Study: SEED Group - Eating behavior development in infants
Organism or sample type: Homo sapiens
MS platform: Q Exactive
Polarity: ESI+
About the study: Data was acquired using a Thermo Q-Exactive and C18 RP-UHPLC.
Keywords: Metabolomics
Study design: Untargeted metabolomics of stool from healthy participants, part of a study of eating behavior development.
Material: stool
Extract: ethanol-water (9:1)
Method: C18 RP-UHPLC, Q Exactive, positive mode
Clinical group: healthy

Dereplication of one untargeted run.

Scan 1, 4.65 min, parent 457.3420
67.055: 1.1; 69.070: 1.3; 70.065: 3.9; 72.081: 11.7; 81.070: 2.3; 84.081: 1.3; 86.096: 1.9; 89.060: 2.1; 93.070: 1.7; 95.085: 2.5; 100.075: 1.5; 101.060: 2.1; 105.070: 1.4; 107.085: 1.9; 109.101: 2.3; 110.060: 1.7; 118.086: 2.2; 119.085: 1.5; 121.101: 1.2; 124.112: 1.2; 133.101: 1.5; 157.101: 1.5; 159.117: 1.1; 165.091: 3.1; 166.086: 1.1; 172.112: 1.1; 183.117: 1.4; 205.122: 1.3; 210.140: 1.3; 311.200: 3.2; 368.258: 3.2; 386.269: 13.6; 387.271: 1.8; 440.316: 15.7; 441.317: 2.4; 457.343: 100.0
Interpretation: Tentative composition C28H45N2O3+.
Peaks: 67.055 C5H7+; 69.070 C5H9+; 70.065 C4H8N+; 72.081 C4H10N+; 81.070 C6H9+; 84.081 C5H10N+; 86.096 C5H12N+; 93.070 C7H9+; 95.085 C7H11+; 100.075 C5H10NO+; 101.060 C5H9O2+; 105.070 C8H9+; 107.085 C8H11+; 109.101 C8H13+; 110.060 C6H8NO+; 118.086 C5H12NO2+; 119.085 C9H11+; 121.101 C9H13+; 124.112 C8H14N+; 157.101 C12H13+; 159.117 C12H15+; 165.091 C10H13O2+; 166.086 C9H12NO2+; 172.112 C12H14N+; 183.117 C14H15+; 205.122 C13H17O2+; 311.200 C21H27O2+; 368.258 C24H34NO2+; 386.269 C24H36NO3+; 440.316 C28H42NO3+; 457.343 C28H45N2O3+ precursor

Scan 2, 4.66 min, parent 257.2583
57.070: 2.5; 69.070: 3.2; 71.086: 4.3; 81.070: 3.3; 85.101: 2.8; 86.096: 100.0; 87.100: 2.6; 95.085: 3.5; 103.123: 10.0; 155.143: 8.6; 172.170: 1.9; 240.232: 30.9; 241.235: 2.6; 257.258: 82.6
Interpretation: C15H32N2O, [M+H]+, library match (level 2). SMILES CCCCCCCCCC(=O)NCCCCCN.
Peaks: 57.070 C4H9+; 69.070 C5H9+; 71.086 C5H11+; 81.070 C6H9+; 85.101 C6H13+; 86.096 C5H12N+; 95.085 C7H11+; 103.123 C5H15N2+; 155.143 C10H19O+; 172.170 C10H22NO+; 240.232 C15H30NO+; 257.258 C15H33N2O+ precursor

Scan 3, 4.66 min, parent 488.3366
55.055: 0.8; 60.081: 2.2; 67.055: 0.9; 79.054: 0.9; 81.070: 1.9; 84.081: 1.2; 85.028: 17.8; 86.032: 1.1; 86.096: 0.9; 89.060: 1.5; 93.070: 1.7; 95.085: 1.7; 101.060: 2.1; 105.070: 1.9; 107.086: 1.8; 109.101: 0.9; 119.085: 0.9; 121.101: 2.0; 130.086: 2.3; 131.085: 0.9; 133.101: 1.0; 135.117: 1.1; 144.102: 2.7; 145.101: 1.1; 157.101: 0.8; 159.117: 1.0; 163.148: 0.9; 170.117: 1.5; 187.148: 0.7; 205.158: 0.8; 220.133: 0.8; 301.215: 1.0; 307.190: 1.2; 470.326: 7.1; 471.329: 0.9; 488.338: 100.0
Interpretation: Ion formula C29H46NO5+; adduct and structure open.
Peaks: 55.055 C4H7+; 60.081 C3H10N+; 67.055 C5H7+; 79.054 C6H7+; 81.070 C6H9+; 84.081 C5H10N+; 85.028 C4H5O2+; 86.096 C5H12N+; 93.070 C7H9+; 95.085 C7H11+; 101.060 C5H9O2+; 105.070 C8H9+; 107.086 C8H11+; 109.101 C8H13+; 119.085 C9H11+; 121.101 C9H13+; 130.086 C6H12NO2+; 131.085 C10H11+; 135.117 C10H15+; 144.102 C7H14NO2+; 145.101 C11H13+; 157.101 C12H13+; 159.117 C12H15+; 163.148 C12H19+; 170.117 C9H16NO2+; 205.158 C14H21O+; 220.133 C13H18NO2+; 301.215 C20H29O2+; 307.190 C18H27O4+; 470.326 C29H44NO4+; 488.338 C29H46NO5+ precursor

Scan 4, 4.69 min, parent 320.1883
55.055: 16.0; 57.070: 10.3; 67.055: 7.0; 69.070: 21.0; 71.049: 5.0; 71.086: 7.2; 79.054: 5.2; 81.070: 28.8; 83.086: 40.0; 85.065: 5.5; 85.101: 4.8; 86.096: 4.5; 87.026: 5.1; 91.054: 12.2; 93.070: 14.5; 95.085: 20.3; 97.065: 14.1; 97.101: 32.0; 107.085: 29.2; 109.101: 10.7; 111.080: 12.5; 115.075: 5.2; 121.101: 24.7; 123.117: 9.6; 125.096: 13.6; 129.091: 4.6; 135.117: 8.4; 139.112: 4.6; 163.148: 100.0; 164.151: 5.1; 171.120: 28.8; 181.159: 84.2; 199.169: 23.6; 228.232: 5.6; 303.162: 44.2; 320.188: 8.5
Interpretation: Ion formula C15H30NO4S+; adduct and structure open.
Peaks: 55.055 C4H7+; 57.070 C4H9+; 67.055 C5H7+; 69.070 C5H9+; 71.049 C4H7O+; 71.086 C5H11+; 79.054 C6H7+; 81.070 C6H9+; 83.086 C6H11+; 85.065 C5H9O+; 85.101 C6H13+; 86.096 C5H12N+; 87.026 C4H7S+; 91.054 C7H7+; 93.070 C7H9+; 95.085 C7H11+; 97.065 C6H9O+; 97.101 C7H13+; 107.085 C8H11+; 109.101 C8H13+; 111.080 C7H11O+; 115.075 C6H11O2+; 121.101 C9H13+; 123.117 C9H15+; 125.096 C8H13O+; 129.091 C7H13O2+; 135.117 C10H15+; 139.112 C9H15O+; 163.148 C12H19+; 171.120 C10H19S+; 181.159 C12H21O+; 199.169 C12H23O2+; 228.232 C14H30NO+; 303.162 C15H27O4S+; 320.188 C15H30NO4S+ precursor

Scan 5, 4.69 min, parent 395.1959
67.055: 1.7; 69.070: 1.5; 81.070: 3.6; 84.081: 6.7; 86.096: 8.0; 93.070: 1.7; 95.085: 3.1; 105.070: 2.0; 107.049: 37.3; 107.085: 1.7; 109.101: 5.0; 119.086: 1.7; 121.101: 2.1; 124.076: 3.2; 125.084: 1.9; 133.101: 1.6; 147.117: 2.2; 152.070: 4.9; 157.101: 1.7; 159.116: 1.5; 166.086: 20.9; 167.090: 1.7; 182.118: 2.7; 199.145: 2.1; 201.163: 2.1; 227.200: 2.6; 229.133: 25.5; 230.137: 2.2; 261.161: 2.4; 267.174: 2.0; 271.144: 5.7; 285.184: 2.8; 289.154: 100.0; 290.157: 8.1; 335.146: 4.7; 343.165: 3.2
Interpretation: Likely formula C23H26N2O4 ([M+H]+, ion C23H27N2O4+).
Peaks: 84.081 C5H10N+; 86.096 C5H12N+; 107.049 C7H7O+; 109.101 C8H13+; 152.070 C8H10NO2+; 166.086 C9H12NO2+; 229.133 C14H17N2O+; 271.144 C16H19N2O2+; 289.154 C16H21N2O3+

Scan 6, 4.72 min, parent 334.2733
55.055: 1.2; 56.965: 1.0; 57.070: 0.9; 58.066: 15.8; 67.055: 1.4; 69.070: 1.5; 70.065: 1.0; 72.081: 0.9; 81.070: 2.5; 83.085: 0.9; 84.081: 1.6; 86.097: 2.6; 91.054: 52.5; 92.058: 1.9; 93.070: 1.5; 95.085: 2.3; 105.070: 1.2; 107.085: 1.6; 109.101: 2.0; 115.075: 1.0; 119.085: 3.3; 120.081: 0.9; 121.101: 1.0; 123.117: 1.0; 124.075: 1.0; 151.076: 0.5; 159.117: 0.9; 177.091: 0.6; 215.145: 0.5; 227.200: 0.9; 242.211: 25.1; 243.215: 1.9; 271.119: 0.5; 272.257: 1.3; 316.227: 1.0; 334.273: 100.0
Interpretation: Likely formula C21H36NO2 ([M]+, ion C21H36NO2+).
Structure candidates for C21H36NO2 [M]+, most likely first: C[N+](C)(CCCCCCCCCCCC(=O)O)Cc1ccccc1 (in silico) 22%; not listed 78%
Peaks: 58.066 C3H8N+; 81.070 C6H9+; 86.097 C5H12N+; 91.054 C7H7+; 95.085 C7H11+; 119.085 C9H11+; 242.211 C14H28NO2+; 334.273 C21H36NO2+ precursor

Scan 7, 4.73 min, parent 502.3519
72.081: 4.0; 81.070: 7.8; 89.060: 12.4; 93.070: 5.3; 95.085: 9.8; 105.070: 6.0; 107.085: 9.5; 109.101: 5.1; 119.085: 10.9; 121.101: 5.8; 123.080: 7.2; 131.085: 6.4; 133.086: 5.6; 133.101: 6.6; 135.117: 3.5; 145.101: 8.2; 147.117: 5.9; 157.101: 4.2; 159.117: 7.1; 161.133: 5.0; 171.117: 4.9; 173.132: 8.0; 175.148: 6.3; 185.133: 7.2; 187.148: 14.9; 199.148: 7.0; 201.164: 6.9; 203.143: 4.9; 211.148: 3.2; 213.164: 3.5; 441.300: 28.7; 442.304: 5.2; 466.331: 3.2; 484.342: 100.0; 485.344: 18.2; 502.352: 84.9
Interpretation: Ion formula C30H48NO5+; adduct and structure open.
Peaks: 72.081 C4H10N+; 81.070 C6H9+; 93.070 C7H9+; 95.085 C7H11+; 105.070 C8H9+; 107.085 C8H11+; 109.101 C8H13+; 119.085 C9H11+; 121.101 C9H13+; 123.080 C8H11O+; 131.085 C10H11+; 145.101 C11H13+; 147.117 C11H15+; 157.101 C12H13+; 159.117 C12H15+; 161.133 C12H17+; 171.117 C13H15+; 173.132 C13H17+; 175.148 C13H19+; 185.133 C14H17+; 187.148 C14H19+; 199.148 C15H19+; 201.164 C15H21+; 203.143 C14H19O+; 441.300 C28H41O4+; 484.342 C30H46NO4+; 502.352 C30H48NO5+ precursor

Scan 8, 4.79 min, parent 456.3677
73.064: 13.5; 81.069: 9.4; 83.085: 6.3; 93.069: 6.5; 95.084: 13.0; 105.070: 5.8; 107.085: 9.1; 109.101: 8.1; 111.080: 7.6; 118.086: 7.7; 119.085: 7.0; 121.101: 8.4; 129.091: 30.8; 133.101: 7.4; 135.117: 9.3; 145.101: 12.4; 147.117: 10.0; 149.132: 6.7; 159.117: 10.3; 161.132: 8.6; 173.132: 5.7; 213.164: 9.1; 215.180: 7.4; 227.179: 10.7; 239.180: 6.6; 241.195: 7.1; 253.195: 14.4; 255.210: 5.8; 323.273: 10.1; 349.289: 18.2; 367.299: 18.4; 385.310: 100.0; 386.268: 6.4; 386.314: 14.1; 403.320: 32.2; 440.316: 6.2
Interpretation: Ion formula C26H50NO5+; adduct and structure open.
Peaks: 73.064 C4H9O+; 81.069 C6H9+; 83.085 C6H11+; 105.070 C8H9+; 107.085 C8H11+; 109.101 C8H13+; 111.080 C7H11O+; 119.085 C9H11+; 121.101 C9H13+; 129.091 C7H13O2+; 135.117 C10H15+; 145.101 C11H13+; 147.117 C11H15+; 149.132 C11H17+; 159.117 C12H15+; 161.132 C12H17+; 173.132 C13H17+; 213.164 C16H21+; 215.180 C16H23+; 227.179 C17H23+; 239.180 C18H23+; 241.195 C18H25+; 323.273 C24H35+; 367.299 C26H39O+; 385.310 C26H41O2+; 403.320 C26H43O3+

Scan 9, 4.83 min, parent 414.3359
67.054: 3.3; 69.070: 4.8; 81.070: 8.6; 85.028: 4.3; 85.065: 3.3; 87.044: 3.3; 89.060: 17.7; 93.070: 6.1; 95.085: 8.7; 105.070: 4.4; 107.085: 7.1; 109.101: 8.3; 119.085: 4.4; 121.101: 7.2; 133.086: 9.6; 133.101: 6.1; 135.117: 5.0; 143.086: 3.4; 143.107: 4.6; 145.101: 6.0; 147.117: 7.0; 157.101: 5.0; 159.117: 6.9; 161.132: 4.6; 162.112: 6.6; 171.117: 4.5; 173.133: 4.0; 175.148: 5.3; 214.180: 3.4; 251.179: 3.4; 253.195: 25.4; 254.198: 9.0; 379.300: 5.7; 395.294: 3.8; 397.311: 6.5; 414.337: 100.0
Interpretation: Likely formula C27H40O2 ([M+NH4]+, ion C27H44NO2+).
Structure candidates for C27H43NO2 [M+H]+, most likely first: CC1=C(CCC(C)CN)OC2CC3C4CC=C5CC(O)CCC5(C)C4CCC3(C)C12 8%; Solasodine, CC1CCC2(NC1)OC1CC3C4CC=C5CC(O)CCC5(C)C4CCC3(C)C1C2C 7%; not listed 85%
Peaks: 67.054 C5H7+; 69.070 C5H9+; 81.070 C6H9+; 85.028 C4H5O2+; 85.065 C5H9O+; 87.044 C4H7O2+; 93.070 C7H9+; 95.085 C7H11+; 105.070 C8H9+; 107.085 C8H11+; 109.101 C8H13+; 119.085 C9H11+; 121.101 C9H13+; 135.117 C10H15+; 143.086 C11H11+; 143.107 C8H15O2+; 145.101 C11H13+; 147.117 C11H15+; 157.101 C12H13+; 159.117 C12H15+; 161.132 C12H17+; 171.117 C13H15+; 173.133 C13H17+; 175.148 C13H19+; 214.180 C12H24NO2+; 253.195 C19H25+; 379.300 C27H39O+; 397.311 C27H41O2+; 414.337 C27H44NO2+ precursor

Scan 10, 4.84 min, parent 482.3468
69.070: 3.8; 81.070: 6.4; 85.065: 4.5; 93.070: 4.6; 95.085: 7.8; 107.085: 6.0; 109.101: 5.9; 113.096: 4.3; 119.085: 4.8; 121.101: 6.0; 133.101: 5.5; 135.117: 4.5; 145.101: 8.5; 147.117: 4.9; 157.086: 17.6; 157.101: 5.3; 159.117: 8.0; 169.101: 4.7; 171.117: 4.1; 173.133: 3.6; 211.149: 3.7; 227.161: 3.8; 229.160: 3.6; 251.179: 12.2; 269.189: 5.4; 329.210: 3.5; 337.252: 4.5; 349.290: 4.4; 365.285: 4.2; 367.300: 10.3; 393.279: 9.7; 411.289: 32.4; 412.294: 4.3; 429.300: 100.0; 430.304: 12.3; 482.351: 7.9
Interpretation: Likely formula C27H44O6 ([M+NH4]+, ion C27H48NO6+).
Peaks: 81.070 C6H9+; 85.065 C5H9O+; 93.070 C7H9+; 95.085 C7H11+; 107.085 C8H11+; 109.101 C8H13+; 113.096 C7H13O+; 119.085 C9H11+; 121.101 C9H13+; 135.117 C10H15+; 145.101 C11H13+; 147.117 C11H15+; 157.086 C8H13O3+; 157.101 C12H13+; 159.117 C12H15+; 169.101 C13H13+; 171.117 C13H15+; 251.179 C19H23+; 337.252 C24H33O+; 349.290 C26H37+; 365.285 C26H37O+; 367.300 C26H39O+; 393.279 C27H37O2+; 411.289 C27H39O3+; 429.300 C27H41O4+; 482.351 C27H48NO6+ precursor

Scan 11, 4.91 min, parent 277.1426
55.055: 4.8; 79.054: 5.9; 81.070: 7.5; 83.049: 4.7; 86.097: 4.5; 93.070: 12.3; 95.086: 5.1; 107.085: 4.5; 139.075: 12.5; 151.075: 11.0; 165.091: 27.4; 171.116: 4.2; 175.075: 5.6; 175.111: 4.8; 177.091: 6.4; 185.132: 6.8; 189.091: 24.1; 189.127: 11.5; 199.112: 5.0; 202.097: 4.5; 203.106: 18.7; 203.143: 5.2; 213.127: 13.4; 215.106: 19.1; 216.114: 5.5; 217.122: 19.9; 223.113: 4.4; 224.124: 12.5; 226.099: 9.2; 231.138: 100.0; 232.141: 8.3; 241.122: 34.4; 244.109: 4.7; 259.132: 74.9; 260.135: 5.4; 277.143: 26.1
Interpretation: Likely formula C16H20O4 ([M+H]+, ion C16H21O4+).
Structure candidates, most likely first: CC1=C(C)C(=O)C(CCC2(C)CCC(=O)O2)=C(C)C1=O as [M+H]+ 21%; CC(=CCC1=C(C)C(=O)C(C)=C(C)C1=O)CCC(=O)O as [M+H]+ 16%; Tocopheronic acid, CC1=C(C)C(=O)C(CCC(C)(O)CCC(=O)O)=C(C)C1=O as [M+H-H2O]+ 7%; not listed 56%
Peaks: 55.055 C4H7+; 79.054 C6H7+; 81.070 C6H9+; 83.049 C5H7O+; 93.070 C7H9+; 95.086 C7H11+; 107.085 C8H11+; 139.075 C8H11O2+; 151.075 C9H11O2+; 165.091 C10H13O2+; 171.116 C13H15+; 175.075 C11H11O2+; 175.111 C12H15O+; 177.091 C11H13O2+; 185.132 C14H17+; 189.091 C12H13O2+; 189.127 C13H17O+; 199.112 C14H15O+; 203.106 C13H15O2+; 203.143 C14H19O+; 213.127 C15H17O+; 215.106 C14H15O2+; 217.122 C14H17O2+; 231.138 C15H19O2+; 241.122 C16H17O2+; 259.132 C16H19O3+; 277.143 C16H21O4+ precursor

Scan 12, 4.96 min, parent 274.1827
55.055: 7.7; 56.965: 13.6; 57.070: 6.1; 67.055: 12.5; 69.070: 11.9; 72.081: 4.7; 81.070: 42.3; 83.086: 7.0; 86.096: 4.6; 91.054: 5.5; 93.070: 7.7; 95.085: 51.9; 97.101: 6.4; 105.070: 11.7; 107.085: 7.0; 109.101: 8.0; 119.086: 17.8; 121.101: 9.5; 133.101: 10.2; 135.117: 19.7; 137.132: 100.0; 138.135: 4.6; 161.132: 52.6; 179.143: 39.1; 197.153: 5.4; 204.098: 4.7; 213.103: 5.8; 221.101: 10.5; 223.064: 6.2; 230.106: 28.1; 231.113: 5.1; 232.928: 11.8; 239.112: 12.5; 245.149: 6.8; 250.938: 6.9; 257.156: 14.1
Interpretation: Ion formula C14H28NO2S+; adduct and structure open.
Peaks: 55.055 C4H7+; 57.070 C4H9+; 67.055 C5H7+; 69.070 C5H9+; 72.081 C4H10N+; 81.070 C6H9+; 83.086 C6H11+; 86.096 C5H12N+; 91.054 C7H7+; 93.070 C7H9+; 95.085 C7H11+; 97.101 C7H13+; 105.070 C8H9+; 107.085 C8H11+; 109.101 C8H13+; 119.086 C9H11+; 121.101 C9H13+; 135.117 C10H15+; 137.132 C10H17+; 161.132 C12H17+; 179.143 C12H19O+; 197.153 C12H21O2+; 257.156 C14H25O2S+

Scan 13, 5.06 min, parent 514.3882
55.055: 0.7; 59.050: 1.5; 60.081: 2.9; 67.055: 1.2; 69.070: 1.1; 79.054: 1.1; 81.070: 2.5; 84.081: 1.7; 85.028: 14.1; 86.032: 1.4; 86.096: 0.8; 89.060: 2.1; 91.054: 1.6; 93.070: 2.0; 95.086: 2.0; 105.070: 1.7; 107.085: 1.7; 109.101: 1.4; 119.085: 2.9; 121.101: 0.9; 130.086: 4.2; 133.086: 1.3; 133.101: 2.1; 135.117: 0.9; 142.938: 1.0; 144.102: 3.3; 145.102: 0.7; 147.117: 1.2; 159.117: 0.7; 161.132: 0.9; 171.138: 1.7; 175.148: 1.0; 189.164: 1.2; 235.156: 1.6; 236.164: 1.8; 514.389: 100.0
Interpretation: Tentative composition C32H52NO4+.
Peaks: 55.055 C4H7+; 59.050 C3H7O+; 60.081 C3H10N+; 67.055 C5H7+; 69.070 C5H9+; 79.054 C6H7+; 81.070 C6H9+; 84.081 C5H10N+; 85.028 C4H5O2+; 86.096 C5H12N+; 91.054 C7H7+; 93.070 C7H9+; 95.086 C7H11+; 105.070 C8H9+; 107.085 C8H11+; 109.101 C8H13+; 119.085 C9H11+; 121.101 C9H13+; 130.086 C6H12NO2+; 135.117 C10H15+; 144.102 C7H14NO2+; 145.102 C11H13+; 147.117 C11H15+; 159.117 C12H15+; 161.132 C12H17+; 171.138 C10H19O2+; 175.148 C13H19+; 189.164 C14H21+; 235.156 C14H21NO2+•; 236.164 C14H22NO2+; 514.389 C32H52NO4+ precursor

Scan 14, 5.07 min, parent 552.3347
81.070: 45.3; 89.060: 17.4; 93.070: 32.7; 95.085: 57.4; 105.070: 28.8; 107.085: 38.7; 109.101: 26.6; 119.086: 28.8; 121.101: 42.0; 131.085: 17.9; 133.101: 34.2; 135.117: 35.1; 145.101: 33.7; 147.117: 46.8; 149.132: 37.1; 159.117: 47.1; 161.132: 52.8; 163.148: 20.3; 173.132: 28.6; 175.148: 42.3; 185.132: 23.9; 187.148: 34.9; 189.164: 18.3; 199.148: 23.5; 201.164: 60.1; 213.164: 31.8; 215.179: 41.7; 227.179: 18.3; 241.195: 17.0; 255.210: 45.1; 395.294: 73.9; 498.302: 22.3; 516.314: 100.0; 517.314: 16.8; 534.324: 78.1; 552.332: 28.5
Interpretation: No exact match. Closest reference: Cys-UDCA, CC(CCC(=O)NC(CS)C(=O)O)C1CCC2C3C(O)CC4CC(O)CCC4(C)C3CCC12C ([M+H]+ 496.3091), shifted by +56.0262 (+C3H4O). That gives C30H49NO6S ([M+H]+). The scaffold is a hypothesis.
Peaks: 81.070 C6H9+; 93.070 C7H9+; 95.085 C7H11+; 105.070 C8H9+; 107.085 C8H11+; 109.101 C8H13+; 119.086 C9H11+; 121.101 C9H13+; 135.117 C10H15+; 145.101 C11H13+; 147.117 C11H15+; 149.132 C11H17+; 159.117 C12H15+; 161.132 C12H17+; 163.148 C12H19+; 173.132 C13H17+; 175.148 C13H19+; 185.132 C14H17+; 187.148 C14H19+; 189.164 C14H21+; 199.148 C15H19+; 201.164 C15H21+; 213.164 C16H21+; 215.179 C16H23+; 227.179 C17H23+; 255.210 C19H27+; 395.294 C27H39O2+; 516.314 C30H46NO4S+; 552.332 C30H50NO6S+ precursor

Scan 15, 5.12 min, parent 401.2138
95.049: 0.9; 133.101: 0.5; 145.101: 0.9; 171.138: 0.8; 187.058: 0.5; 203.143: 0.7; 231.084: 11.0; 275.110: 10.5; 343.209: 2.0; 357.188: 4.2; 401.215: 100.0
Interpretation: Likely formula C18H34O8 ([M+Na]+, ion C18H34NaO8+). Likely class: Carboxylic acids and derivatives.
Structure candidates for C18H34O8 [M+Na]+, most likely first: CCCCCCCC(=O)OCCOCCOCCOCCOCC(=O)O 48%; CCCCC(CC)C(=O)OCCOCCOCCOCCOCC(=O)O 25%; not listed 27%
Peaks: 95.049 C6H7O+; 145.101 C11H13+; 171.138 C10H19O2+; 187.058 C6H12NaO5+; 203.143 C14H19O+; 231.084 C8H16NaO6+; 275.110 C10H20NaO7+; 343.209 C16H32NaO6+; 357.188 C16H30NaO7+; 401.215 C18H34NaO8+ precursor

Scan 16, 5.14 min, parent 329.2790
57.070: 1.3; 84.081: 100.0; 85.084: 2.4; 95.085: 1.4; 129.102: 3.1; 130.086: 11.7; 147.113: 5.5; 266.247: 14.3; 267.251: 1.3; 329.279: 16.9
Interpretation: Neutral formula C18H36N2O3 ([M+H]+); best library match Lauroyl Lysine, SMILES CCCCCCCCCCCC(=O)NCCCCC(N)C(=O)O. Branching and double-bond position are not determined by this spectrum.
Peaks: 84.081 C5H10N+; 129.102 C6H13N2O+; 130.086 C6H12NO2+; 147.113 C6H15N2O2+; 266.247 C17H32NO+; 329.279 C18H37N2O3+ precursor

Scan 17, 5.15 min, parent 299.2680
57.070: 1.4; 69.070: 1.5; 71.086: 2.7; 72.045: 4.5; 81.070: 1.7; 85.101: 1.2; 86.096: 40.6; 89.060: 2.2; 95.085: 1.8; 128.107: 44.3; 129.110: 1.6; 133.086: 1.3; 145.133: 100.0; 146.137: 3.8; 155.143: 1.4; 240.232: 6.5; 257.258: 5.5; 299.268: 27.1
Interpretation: Likely formula C17H34N2O2 ([M+H]+, ion C17H35N2O2+). Likely class: Carboximidic acids and derivatives.
Structure candidates for C17H34N2O2 [M+H]+, most likely first: CCCCCCCCCC(=O)NCCCCCNC(C)=O (in silico) 22%; not listed 78%
Peaks: 72.045 C3H6NO+; 86.096 C5H12N+; 128.107 C7H14NO+; 145.133 C7H17N2O+; 240.232 C15H30NO+; 257.258 C15H33N2O+; 299.268 C17H35N2O2+ precursor

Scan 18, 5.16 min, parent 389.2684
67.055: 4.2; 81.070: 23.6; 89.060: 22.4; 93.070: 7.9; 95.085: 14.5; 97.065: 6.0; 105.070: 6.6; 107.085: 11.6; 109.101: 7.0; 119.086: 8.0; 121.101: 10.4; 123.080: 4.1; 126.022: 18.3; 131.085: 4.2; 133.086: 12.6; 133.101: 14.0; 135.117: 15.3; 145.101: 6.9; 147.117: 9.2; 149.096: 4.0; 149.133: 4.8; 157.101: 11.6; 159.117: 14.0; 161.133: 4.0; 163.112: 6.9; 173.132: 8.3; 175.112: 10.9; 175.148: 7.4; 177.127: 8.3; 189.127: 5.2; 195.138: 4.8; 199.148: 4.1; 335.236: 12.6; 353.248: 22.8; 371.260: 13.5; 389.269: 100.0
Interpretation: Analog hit: a known compound | CC(CCC(=O)O)C1CCC2C3CC(=O)C4CC(O)CCC4(C)C3CCC12C | [M+H]+ | delta -2.0157 | -H2. So [M+H]+ of C24H36O4. The link is tentative.
Peaks: 67.055 C5H7+; 81.070 C6H9+; 93.070 C7H9+; 95.085 C7H11+; 105.070 C8H9+; 107.085 C8H11+; 109.101 C8H13+; 119.086 C9H11+; 121.101 C9H13+; 123.080 C8H11O+; 131.085 C10H11+; 135.117 C10H15+; 145.101 C11H13+; 147.117 C11H15+; 149.133 C11H17+; 157.101 C12H13+; 159.117 C12H15+; 161.133 C12H17+; 163.112 C11H15O+; 173.132 C13H17+; 175.112 C12H15O+; 175.148 C13H19+; 177.127 C12H17O+; 189.127 C13H17O+; 195.138 C12H19O2+; 199.148 C15H19+; 335.236 C24H31O+; 353.248 C24H33O2+; 389.269 C24H37O4+ precursor
